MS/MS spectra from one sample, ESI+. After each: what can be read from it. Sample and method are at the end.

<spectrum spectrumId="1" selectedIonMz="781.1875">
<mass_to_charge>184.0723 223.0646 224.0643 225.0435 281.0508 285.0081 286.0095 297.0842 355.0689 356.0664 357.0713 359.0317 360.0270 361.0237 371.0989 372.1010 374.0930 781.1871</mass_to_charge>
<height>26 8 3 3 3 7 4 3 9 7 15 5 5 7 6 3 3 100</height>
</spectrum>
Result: Not annotated. It comes off at 10.5 min.

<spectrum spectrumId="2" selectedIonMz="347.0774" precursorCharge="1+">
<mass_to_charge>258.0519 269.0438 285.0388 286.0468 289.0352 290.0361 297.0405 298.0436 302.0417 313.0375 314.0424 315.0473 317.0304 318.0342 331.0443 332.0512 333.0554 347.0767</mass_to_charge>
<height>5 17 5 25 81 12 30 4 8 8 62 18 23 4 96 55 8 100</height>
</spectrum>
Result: Axillarin, C17H14O8, [M+H]+, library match (level 2). SMILES COc1c(O)cc2oc(-c3ccc(O)c(O)c3)c(OC)c(=O)c2c1O. It comes off at 4.7 min.
Peak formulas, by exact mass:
286.0468 C15H10O6+•
289.0352 C14H9O7+
297.0405 C16H9O6+
314.0424 C16H10O7+•
317.0304 C15H9O8+
331.0443 C16H11O8+
347.0767 C17H15O8+ precursor

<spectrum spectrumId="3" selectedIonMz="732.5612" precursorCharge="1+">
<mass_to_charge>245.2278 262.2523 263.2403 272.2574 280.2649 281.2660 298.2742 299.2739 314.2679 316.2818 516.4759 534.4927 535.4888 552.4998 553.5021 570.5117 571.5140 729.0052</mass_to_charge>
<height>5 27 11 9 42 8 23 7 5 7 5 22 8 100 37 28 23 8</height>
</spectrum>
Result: C40H78NO10+; most likely C40H77NO10 as [M+H]+. No structure assigned. (p = 0.99). It comes off at 9.6 min.
Peak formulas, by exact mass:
245.2278 C18H29+
280.2649 C18H34NO+
298.2742 C18H36NO2+
299.2739 C22H35+
535.4888 C38H63O+
552.4998 C34H66NO4+
570.5117 C34H68NO5+

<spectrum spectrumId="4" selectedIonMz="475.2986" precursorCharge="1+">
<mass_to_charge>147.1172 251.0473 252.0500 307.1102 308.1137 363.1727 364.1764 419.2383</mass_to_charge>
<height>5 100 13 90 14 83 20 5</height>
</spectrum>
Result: C28H44O4P+; most likely C28H43O4P as [M+H]+. No structure assigned. (p = 0.90). It comes off at 8.2 min.
Peak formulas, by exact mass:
147.1172 C11H15+
251.0473 C12H12O4P+
307.1102 C16H20O4P+
363.1727 C20H28O4P+
Chance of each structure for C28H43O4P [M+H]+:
bis(2,4-ditert-butylphenyl) hydrogen phosphate, CC(C)(C)c1ccc(OP(=O)(O)Oc2ccc(C(C)(C)C)cc2C(C)(C)C)c(C(C)(C)C)c1 0.30
bis(2,6-ditert-butylphenyl) hydrogen phosphate, CC(C)(C)c1cccc(C(C)(C)C)c1OP(=O)(O)Oc1c(C(C)(C)C)cccc1C(C)(C)C 0.07
CC(C)(C)CC(C)(C)c1ccc(OP(=O)(O)Oc2ccc(C(C)(C)CC(C)(C)C)cc2)cc1 0.04
bis(3,5-ditert-butylphenyl) hydrogen phosphate, CC(C)(C)c1cc(OP(=O)(O)Oc2cc(C(C)(C)C)cc(C(C)(C)C)c2)cc(C(C)(C)C)c1 0.03
none of these 0.56

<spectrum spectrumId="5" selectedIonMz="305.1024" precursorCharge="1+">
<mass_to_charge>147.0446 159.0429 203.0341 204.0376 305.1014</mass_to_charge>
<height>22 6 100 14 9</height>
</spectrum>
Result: Oxypeucedanin, C16H16O6, [M+H]+, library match (level 2). SMILES CC(C)(O)C(O)COc1c2ccoc2cc2oc(=O)ccc12 Isomers are not excluded. It comes off at 4.5 min.
Peak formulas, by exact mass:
147.0446 C9H7O2+
203.0341 C11H7O4+ (*Oc1c2ccoc2cc2oc(=O)ccc12)
305.1014 C16H17O6+ precursor

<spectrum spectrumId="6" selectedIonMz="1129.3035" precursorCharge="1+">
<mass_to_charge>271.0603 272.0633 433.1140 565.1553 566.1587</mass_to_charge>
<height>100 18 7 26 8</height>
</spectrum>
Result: The ion is C52H57O28+. (p = 0.99). It comes off at 4.0 min.
Peak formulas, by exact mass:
271.0603 C15H11O5+
433.1140 C21H21O10+
Chance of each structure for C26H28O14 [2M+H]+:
Apiin, O=c1cc(-c2ccc(O)cc2)oc2cc(OC3OC(CO)C(O)C(O)C3OC3OCC(O)(CO)C3O)cc(O)c12 0.17
none of these 0.83

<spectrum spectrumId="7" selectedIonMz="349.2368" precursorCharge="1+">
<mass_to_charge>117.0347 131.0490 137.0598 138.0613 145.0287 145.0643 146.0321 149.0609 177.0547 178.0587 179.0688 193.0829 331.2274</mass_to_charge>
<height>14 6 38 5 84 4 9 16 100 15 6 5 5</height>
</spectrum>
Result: C21H33O4+; most likely C21H32O4 as [M+H]+. No structure assigned. (p = 0.95). It comes off at 7.3 min.
Peak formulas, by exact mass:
117.0347 C8H5O+
131.0490 C9H7O+
137.0598 C8H9O2+
145.0287 C9H5O2+
145.0643 C10H9O+
149.0609 C9H9O2+
177.0547 C10H9O3+
331.2274 C21H31O3+
Chance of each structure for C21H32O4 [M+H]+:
5-hydroxy-1-(4-hydroxy-3-methoxyphenyl)tetradec-1-en-3-one, CCCCCCCCCC(O)CC(=O)C=Cc1ccc(O)c(OC)c1 (in silico) 0.07
undecyl 3-(4-hydroxy-3-methoxyphenyl)prop-2-enoate, CCCCCCCCCCCOC(=O)C=Cc1ccc(O)c(OC)c1 0.03
none of these 0.90

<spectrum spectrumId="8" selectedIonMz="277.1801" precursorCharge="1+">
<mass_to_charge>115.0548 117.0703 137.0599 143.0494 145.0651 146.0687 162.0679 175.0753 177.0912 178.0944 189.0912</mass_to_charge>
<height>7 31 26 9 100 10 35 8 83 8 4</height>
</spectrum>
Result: Level 2: 6-Gingerol | C17H26O4 | [M+H-H2O]+ | CCCCCC(O)CC(=O)CCc1ccc(O)c(OC)c1 No standard was run, so an isomer is possible. It comes off at 5.7 min.
Peak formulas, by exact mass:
115.0548 C9H7+
117.0703 C9H9+
137.0599 C8H9O2+
143.0494 C10H7O+
145.0651 C10H9O+
162.0679 C10H10O2+•
175.0753 C11H11O2+
177.0912 C11H13O2+
189.0912 C12H13O2+

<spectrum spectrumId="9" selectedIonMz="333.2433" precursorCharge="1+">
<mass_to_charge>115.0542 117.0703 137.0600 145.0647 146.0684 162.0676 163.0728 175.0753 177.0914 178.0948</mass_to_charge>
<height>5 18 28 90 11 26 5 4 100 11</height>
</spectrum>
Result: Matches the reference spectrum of 10-Gingerol. Formula C21H34O4, ion [M+H-H2O]+, structure CCCCCCCCCC(O)CC(=O)CCc1ccc(O)c(OC)c1. Chain, branch and double-bond positions are not determined. It comes off at 7.3 min.
Peak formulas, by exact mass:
117.0703 C9H9+
137.0600 C8H9O2+
145.0647 C10H9O+
162.0676 C10H10O2+•
177.0914 C11H13O2+

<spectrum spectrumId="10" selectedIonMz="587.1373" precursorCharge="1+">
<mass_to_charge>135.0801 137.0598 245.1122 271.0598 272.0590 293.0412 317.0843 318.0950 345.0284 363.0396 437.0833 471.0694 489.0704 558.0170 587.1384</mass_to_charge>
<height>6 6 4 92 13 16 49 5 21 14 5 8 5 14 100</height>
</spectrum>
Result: C26H28NaO14+; most likely C26H28O14 as [M+Na]+. No structure assigned. (p = 0.97). It comes off at 4.0 min.
Peak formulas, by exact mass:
135.0801 C9H11O+
137.0598 C8H9O2+
271.0598 C15H11O5+
317.0843 C11H18NaO9+
345.0284 C7H14NaO14+
587.1384 C26H28NaO14+ precursor
Chance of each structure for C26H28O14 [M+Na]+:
Apiin, O=c1cc(-c2ccc(O)cc2)oc2cc(OC3OC(CO)C(O)C(O)C3OC3OCC(O)(CO)C3O)cc(O)c12 0.30
none of these 0.70

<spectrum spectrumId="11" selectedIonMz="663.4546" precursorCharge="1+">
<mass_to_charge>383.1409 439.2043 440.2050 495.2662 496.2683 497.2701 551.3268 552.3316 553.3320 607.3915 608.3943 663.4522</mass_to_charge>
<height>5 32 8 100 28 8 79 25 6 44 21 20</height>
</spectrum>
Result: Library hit: Tris(2,4-di-tert-butylphenyl)phosphate; C42H63O4P; [M+H]+; CC(C)(C)c1ccc(OP(=O)(Oc2ccc(C(C)(C)C)cc2C(C)(C)C)Oc2ccc(C(C)(C)C)cc2C(C)(C)C)c(C(C)(C)C)c1. It comes off at 11.8 min.
Peak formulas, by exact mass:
383.1409 C22H24O4P+
439.2043 C26H32O4P+
495.2662 C30H40O4P+
607.3915 C38H56O4P+
663.4522 C42H64O4P+ precursor

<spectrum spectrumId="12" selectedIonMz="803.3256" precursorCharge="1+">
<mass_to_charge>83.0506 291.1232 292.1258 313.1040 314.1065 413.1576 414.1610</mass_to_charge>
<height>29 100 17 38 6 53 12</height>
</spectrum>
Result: The ion is C42H52NaO14+. (p = 0.91). It comes off at 7.5 min.
Peak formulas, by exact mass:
291.1232 C16H19O5+
413.1576 C21H26NaO7+

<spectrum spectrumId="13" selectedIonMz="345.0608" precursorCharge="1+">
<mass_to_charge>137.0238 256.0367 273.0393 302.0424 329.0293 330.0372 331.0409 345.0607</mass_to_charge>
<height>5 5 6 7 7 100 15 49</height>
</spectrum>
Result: C17H13O8+; most likely C17H12O8 as [M+H]+. No structure assigned. (p = 0.98). It comes off at 5.3 min.
Peak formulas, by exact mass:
137.0238 C7H5O3+
273.0393 C14H9O6+
329.0293 C16H9O8+
330.0372 C16H10O8+•
345.0607 C17H13O8+ precursor
Chance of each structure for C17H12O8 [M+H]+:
5,3',4'-Trihydroxy-3-methoxy-6,7-methylenedioxyflavone, COc1c(-c2ccc(O)c(O)c2)oc2cc3c(c(O)c2c1=O)OCO3 0.48
Wharangin, COc1c(-c2ccc(O)c(O)c2)oc2c3c(cc(O)c2c1=O)OCO3 0.06
none of these 0.46

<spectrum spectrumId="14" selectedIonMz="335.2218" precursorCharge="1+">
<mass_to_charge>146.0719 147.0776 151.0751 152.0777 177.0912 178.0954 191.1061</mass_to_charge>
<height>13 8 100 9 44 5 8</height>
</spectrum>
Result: The ion is C20H31O4+. (p = 1.00). It comes off at 7.5 min.
Peak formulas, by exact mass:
146.0719 C10H10O+•
151.0751 C9H11O2+
177.0912 C11H13O2+
191.1061 C12H15O2+

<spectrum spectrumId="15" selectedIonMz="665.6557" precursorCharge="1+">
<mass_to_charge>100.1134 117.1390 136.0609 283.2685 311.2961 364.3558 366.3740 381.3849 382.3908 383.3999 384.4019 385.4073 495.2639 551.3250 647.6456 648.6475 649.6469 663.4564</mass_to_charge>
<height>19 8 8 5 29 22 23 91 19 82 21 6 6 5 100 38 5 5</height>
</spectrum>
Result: C42H85N2O3+; most likely C42H84N2O3 as [M+H]+. No structure assigned. (p = 0.99). It comes off at 11.3 min.
Peak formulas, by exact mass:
117.1390 C6H17N2+
311.2961 C20H39O2+
366.3740 C24H48NO+
381.3849 C24H49N2O+
383.3999 C24H51N2O+
647.6456 C42H83N2O2+
Chance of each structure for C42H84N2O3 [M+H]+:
CCCCCCCCCCCCCCCCCC(=O)NCCCCCCNC(=O)CCCCCCCCCCC(O)CCCCCC (in silico) 0.19
none of these 0.81

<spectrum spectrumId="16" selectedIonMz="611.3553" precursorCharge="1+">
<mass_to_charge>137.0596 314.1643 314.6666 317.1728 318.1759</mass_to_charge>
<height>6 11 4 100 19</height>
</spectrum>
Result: The ion is C34H52NaO8+. (p = 1.00). It comes off at 5.7 min.
Peak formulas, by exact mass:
137.0596 C8H9O2+
317.1728 C17H26NaO4+

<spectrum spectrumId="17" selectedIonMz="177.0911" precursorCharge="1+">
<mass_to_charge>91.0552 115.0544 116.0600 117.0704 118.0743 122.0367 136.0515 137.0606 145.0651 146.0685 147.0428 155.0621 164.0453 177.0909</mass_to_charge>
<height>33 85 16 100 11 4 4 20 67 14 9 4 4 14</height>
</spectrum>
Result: The ion is C11H13O2+. (p = 1.00). It comes off at 5.7 min.
Peak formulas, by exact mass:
91.0552 C7H7+
115.0544 C9H7+
117.0704 C9H9+
137.0606 C8H9O2+
145.0651 C10H9O+
177.0909 C11H13O2+ precursor
Chance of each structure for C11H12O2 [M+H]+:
4-buta-1,3-dienyl-2-methoxyphenol, C=CC=Cc1ccc(O)c(OC)c1 0.11
none of these 0.89

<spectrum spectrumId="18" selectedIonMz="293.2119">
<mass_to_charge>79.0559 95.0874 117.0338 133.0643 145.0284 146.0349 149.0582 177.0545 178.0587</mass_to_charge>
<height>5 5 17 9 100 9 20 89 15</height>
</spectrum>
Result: Not annotated. It comes off at 6.0 min.

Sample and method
Source given for the study: food fermentation metagenome
Instrument: maXis
Preparation in this study: Standard ethanol extraction; C18 reversed-phase UHPLC; Bruker maXis Impact QTOF, positive mode data-dependent MS/MS.
Material: roots 2-pressed juice
Beverage type: plant
Method: C18 UHPLC, positive mode, maXis Impact
Extract: ethanol
Dataset: GFOP - Food - Beverage - plate28 beverage
Tags: food, beverage, GFOP
Repository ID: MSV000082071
